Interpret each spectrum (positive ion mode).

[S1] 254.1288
106.1090:18, 147.0926:25 = C9H11N2+ (C6H5NO lost), 210.0803:24, 238.0977:387 = C14H12N3O+ (CH4 lost), 239.1064:95 = C14H13N3O+•, 254.1291:999 = C15H16N3O+ precursor
Result: Likely formula C15H15N3O ([M+H]+, ion C15H16N3O+). Elutes at 7.8 min.
Chance of each structure for C15H15N3O [M+H]+: 0.12 2-[4-(dimethylamino)phenyl]-1,3-benzoxazol-5-amine, CN(C)c1ccc(-c2nc3cc(N)ccc3o2)cc1 | 0.88 something else

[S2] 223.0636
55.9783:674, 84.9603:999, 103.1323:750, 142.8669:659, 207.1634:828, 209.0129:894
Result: No annotation. Elutes at 5.7 min.

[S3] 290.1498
83.0588:50, 91.9549:47, 98.0608:234 = C5H8NO+ (C10H12N2O2 lost), 122.0014:49, 126.0556:95 = C6H8NO2+ (C9H12N2O lost), 147.0920:999 = C9H11N2+ (C6H9NO3 lost), 175.0875:66 = C10H11N2O+ (C5H9NO2 lost), 189.1032:69 = C11H13N2O+ (C4H7NO2 lost), 217.0972:478 = C12H13N2O2+ (C3H7NO lost), 245.0939:295
Result: Tentative composition C15H20N3O3+. Elutes at 5.2 min.

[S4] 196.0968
60.9271:23, 78.0875:19, 90.9484:44, 91.9564:198, 94.0654:271 = C6H8N+ (C4H6O3 lost), 98.9061:23, 100.0772:28, 100.0982:26, 106.0622:37, 106.0661:152 = C7H8N+ (C3H6O3 lost), 109.9828:19, 115.8678:22, 119.9514:103, 122.0604:221 = C7H8NO+ (C3H6O2 lost), 150.0551:999 = C8H8NO2+ (C2H6O lost), 151.0593:28, 168.0670:102 = C8H10NO3+ (C2H4 lost)
Result: Likely formula C10H13NO3 ([M+H]+, ion C10H14NO3+). Elutes at 4.9 min.

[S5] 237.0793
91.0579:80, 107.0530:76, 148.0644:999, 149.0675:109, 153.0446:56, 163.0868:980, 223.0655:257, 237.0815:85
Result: No annotation. Elutes at 5.2 min.

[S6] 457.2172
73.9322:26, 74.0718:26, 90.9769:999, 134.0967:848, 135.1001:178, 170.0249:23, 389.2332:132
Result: No annotation. Elutes at 8.8 min.

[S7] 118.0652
84.9605:478, 90.0382:23, 91.0551:999 = C7H7+ (HCN lost), 102.0160:23, 102.9705:333, 118.0653:698 = C8H8N+ precursor
Result: Composition C8H8N+; not identified further. May be an in-source fragment. Elutes at 5.2 min.

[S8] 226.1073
55.0242:30, 58.9256:31, 89.9771:30, 94.0657:117 = C6H8N+ (C5H8O4 lost), 94.9164:33, 104.0348:32, 106.0660:39, 122.0609:73 = C7H8NO+ (C4H8O3 lost), 150.0552:999 = C8H8NO2+ (C3H8O2 lost), 151.1329:32
Result: Likely formula C11H15NO4 ([M+H]+, ion C11H16NO4+). Elutes at 5.0 min.

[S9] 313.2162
91.0551:412 = C7H7+, 93.0708:320 = C7H9+, 105.0702:598 = C8H9+, 107.0865:365 = C8H11+, 117.0701:325 = C9H9+ (C12H20O2 lost), 119.0866:402 = C9H11+ (C12H18O2 lost), 121.1014:476 = C9H13+ (C12H16O2 lost), 131.0858:630 = C10H11+ (C11H18O2 lost), 133.1014:999 = C10H13+ (C11H16O2 lost), 135.1180:414 = C10H15+ (C11H14O2 lost), 143.0857:386 = C11H11+ (C10H18O2 lost), 145.1014:743 = C11H13+ (C10H16O2 lost), 147.1171:784 = C11H15+ (C10H14O2 lost), 155.0861:303 = C12H11+ (C9H18O2 lost), 157.1014:635 = C12H13+ (C9H16O2 lost), 159.1171:643 = C12H15+ (C9H14O2 lost), 171.1173:449 = C13H15+ (C8H14O2 lost), 183.1170:335 = C14H15+ (C7H14O2 lost), 211.1483:331 = C16H19+ (C5H10O2 lost), 253.1959:372 = C19H25+ (C2H4O2 lost), 254.2032:356 = C19H26+•, 295.2061:391 = C21H27O+ (H2O lost)
Result: Composition C21H29O2+; not identified further. Elutes at 9.3 min.
Chance of each structure: 0.37 17alpha,21-Dihydroxypregnenolone, CC12CCC(O)CC1=CCC1C2CCC2(C)C1CCC2(O)C(=O)CO as [M+H-2H2O]+ | 0.11 CC12CC=CCC1CCC1C2C(O)CC2(C)C1CCC2(O)C(=O)CO as [M+H-2H2O]+ | 0.06 dydrogesterone, CC(=O)C1CCC2C3C=CC4=CC(=O)CCC4(C)C3CCC12C as [M+H]+ | 0.46 something else

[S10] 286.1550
84.9604:41, 96.0266:36, 99.0556:36, 108.0817:53 = C7H10N+ (C9H10N2O2 lost), 120.0818:38, 121.0895:119 = C8H11N+•, 172.8230:34, 200.0726:55, 201.1044:51, 205.0978:50 = C11H13N2O2+ (C5H7N lost), 213.1036:132 = C13H13N2O+ (C3H7NO lost), 227.0817:255 = C13H11N2O2+ (C3H9N lost), 227.1193:66 = C14H15N2O+ (C2H5NO lost), 234.7448:39, 241.0988:74 = C14H13N2O2+ (C2H7N lost), 242.1054:406 = C14H14N2O2+•, 243.1369:92, 257.1300:46 = C15H17N2O2+ (CH3N lost), 258.1602:999 = C15H20N3O+ (CO lost), 270.1248:67 = C15H16N3O2+ (CH4 lost), 271.1320:345 = C15H17N3O2+•, 286.1573:226 = C16H20N3O2+ precursor
Result: Tentative composition C16H20N3O2+. Elutes at 8.7 min.

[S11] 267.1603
78.9416:21, 104.8937:25, 126.0401:22, 236.9177:25, 251.1294:216 = C15H15N4+ (CH4 lost), 252.1373:378 = C15H16N4+•, 267.1606:999 = C16H19N4+ precursor
Result: Likely formula C16H18N4 ([M+H]+, ion C16H19N4+). Elutes at 6.8 min.
Chance of each structure for C16H18N4 [M+H]+: 0.25 2-N,2-N,8-N,8-N-tetramethylphenazine-2,8-diamine, CN(C)c1ccc2nc3ccc(N(C)C)cc3nc2c1 | 0.05 4-N,4-N,7-N,7-N-tetramethyl-1,10-phenanthroline-4,7-diamine, CN(C)c1ccnc2c1ccc1c(N(C)C)ccnc12 | 0.70 something else

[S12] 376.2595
50.9974:12, 93.0626:12, 117.9956:13, 119.1563:11, 119.8335:13, 126.0559:21 = C6H8NO2+, 152.0990:12, 209.1287:174 = C11H17N2O2+ (C10H17NO lost), 210.1139:25 = C11H16NO3+ (C10H18N2 lost), 218.1309:29, 219.1147:20, 275.1779:69, 292.2024:202 = C16H26N3O2+ (C5H8O lost), 293.1867:246 = C16H25N2O3+ (C5H9N lost), 294.1905:12, 298.8797:12, 302.1867:493 = C17H24N3O2+ (C4H10O lost), 303.1920:17, 343.2302:18, 358.2499:39 = C21H32N3O2+ (H2O lost), 376.2599:999 = C21H34N3O3+ precursor
Result: Composition C21H34N3O3+; not identified further. Elutes at 9.5 min.

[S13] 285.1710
50.0085:31, 117.9762:31, 120.0814:38, 121.0897:406 = C8H11N+•, 122.0968:306 = C8H12N+ (C8H9N3O lost), 123.0555:869 = C6H7N2O+ (C10H14N2 lost), 130.1744:31, 135.0919:999 = C8H11N2+ (C8H10N2O lost), 163.8093:31, 220.1602:33, 227.1190:51 = C14H15N2O+ (C2H6N2 lost), 228.1509:81 = C14H18N3+ (C2H3NO lost), 240.9287:33, 240.9954:30, 241.1215:39, 256.1450:426 = C15H18N3O+ (CH3N lost), 270.1494:78, 279.3187:35
Result: Likely formula C16H20N4O ([M+H]+, ion C16H21N4O+). Elutes at 7.7 min.

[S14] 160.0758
91.0551:63 = C7H7+ (C3H3NO lost), 105.0702:43, 115.0545:79 = C9H7+ (CH3NO lost), 117.0576:330 = C8H7N+•, 118.0655:999 = C8H8N+ (C2H2O lost), 119.0689:12, 130.0654:396 = C9H8N+ indolylmethyl (quinolinium), 131.0733:120 = C9H9N+•, 132.0810:277 = C9H10N+ (CO lost), 160.0759:13 = C10H10NO+ precursor
Result: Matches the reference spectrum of Indole-3-acetaldehyde. Formula C10H9NO, ion [M+H]+, structure O=CCc1c[nH]c2ccccc12. Compound class: Indoles and derivatives. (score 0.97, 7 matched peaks). Elutes at 5.2 min.

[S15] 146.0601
84.9605:165, 91.0551:594 = C7H7+ (C2HNO lost), 117.0580:95, 118.0653:999 = C8H8N+ (CO lost)
Result: Composition C9H8NO+; not identified further. Elutes at 7.8 min.

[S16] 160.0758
91.0551:13 = C7H7+ (C3H3NO lost), 105.0708:36 = C8H9+ (C2HNO lost), 115.0553:78 = C9H7+ (CH3NO lost), 117.0576:346 = C8H7N+•, 118.0655:999 = C8H8N+ (C2H2O lost), 119.0695:15, 130.0654:370 = C9H8N+ indolylmethyl (quinolinium), 131.0733:115 = C9H9N+•, 132.0810:280 = C9H10N+ (CO lost), 160.0759:14 = C10H10NO+ precursor
Result: Indole-3-acetaldehyde, C10H9NO, [M+H]+, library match (level 2). SMILES O=CCc1c[nH]c2ccccc12. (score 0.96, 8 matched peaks). Elutes at 8.0 min.

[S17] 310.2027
253.1451:10, 265.1450:22 = C16H17N4+ (C2H7N lost), 266.1530:29, 280.1560:181 = C16H18N5+ (C2H6 lost), 281.1591:11, 282.1478:21, 294.1717:140 = C17H20N5+ (CH4 lost), 295.1795:328 = C17H21N5+•, 296.1831:18, 310.2031:999 = C18H24N5+ precursor
Result: Composition C18H24N5+; not identified further. Elutes at 7.9 min.

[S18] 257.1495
51.9289:14, 78.9268:18, 102.8982:15, 112.0759:143 = C6H10NO+ (C6H11NO3 lost), 138.0558:25, 140.0708:999 = C7H10NO2+ (C5H11NO2 lost), 141.0751:28, 167.1194:81, 169.0980:17, 170.1065:69, 183.1131:492 = C9H15N2O2+ (C3H6O2 lost), 185.1295:28, 229.1187:214 = C10H17N2O4+ (C2H4 lost), 257.1501:160 = C12H21N2O4+ precursor
Result: Best formula C12H20N2O4 as [M+H]+; not identified further. Elutes at 4.8 min.

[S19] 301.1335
56.9675:24, 95.9191:22, 130.0655:273 = C9H8N+ (C11H9NO lost), 133.0032:22, 144.0818:30, 156.0817:24, 158.0611:42 = C10H8NO+ (C10H9N lost), 256.0992:156 = C18H12N2+•, 257.1075:999 = C18H13N2+ (C2H4O lost), 258.1151:212 = C18H14N2+•, 283.1234:201 = C20H15N2+ (H2O lost)
Result: Likely formula C20H16N2O ([M+H]+, ion C20H17N2O+). Elutes at 8.0 min.
Chance of each structure for C20H16N2O [M+H]+: 0.14 N-(4-methoxyphenyl)acridin-9-amine, COc1ccc(Nc2c3ccccc3nc3ccccc23)cc1 | 0.07 7-methoxy-1-[(E)-2-phenylethenyl]-9H-pyrido[3,4-b]indole, COc1ccc2c(c1)[nH]c1c(C=Cc3ccccc3)nccc12 | 0.79 something else

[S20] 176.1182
84.9600:615, 101.9491:47, 105.0706:70 = C8H9+ (C2H5N3 lost), 113.0008:53, 116.9729:372, 117.9805:64, 130.0660:74 = C9H8N+ (CH6N2 lost), 133.0771:65 = C8H9N2+ (C2H5N lost), 160.0873:678 = C9H10N3+ (CH4 lost), 161.0949:648 = C9H11N3+•, 176.1184:999 = C10H14N3+ precursor
Result: Likely formula C10H13N3 ([M+H]+, ion C10H14N3+). Elutes at 5.4 min.

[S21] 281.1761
108.0811:9, 135.0919:43 = C8H11N2+ (C9H10N2 lost), 236.1185:14 = C15H14N3+ (C2H7N lost), 237.1263:85 = C15H15N3+•, 238.1343:26 = C15H16N3+ (C2H5N lost), 265.1451:311 = C16H17N4+ (CH4 lost), 266.1527:115 = C16H18N4+•, 281.1765:999 = C17H21N4+ precursor
Result: Likely formula C17H20N4 ([M+H]+, ion C17H21N4+). Elutes at 8.5 min.
Chance of each structure for C17H20N4 [M+H]+: 0.15 CN(C)c1ccc(-c2nc3ccc(N(C)C)cc3[nH]2)cc1 (in silico) | 0.03 CN(C)c1ccc2c(c1)N=Nc1cc(N(C)C)ccc1C2 | 0.82 something else

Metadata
Mass spectrometer: Thermo Fusion
Material: metabolite standards
Run type: standard
Data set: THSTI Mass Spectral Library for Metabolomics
Tags: metabolomics, standards
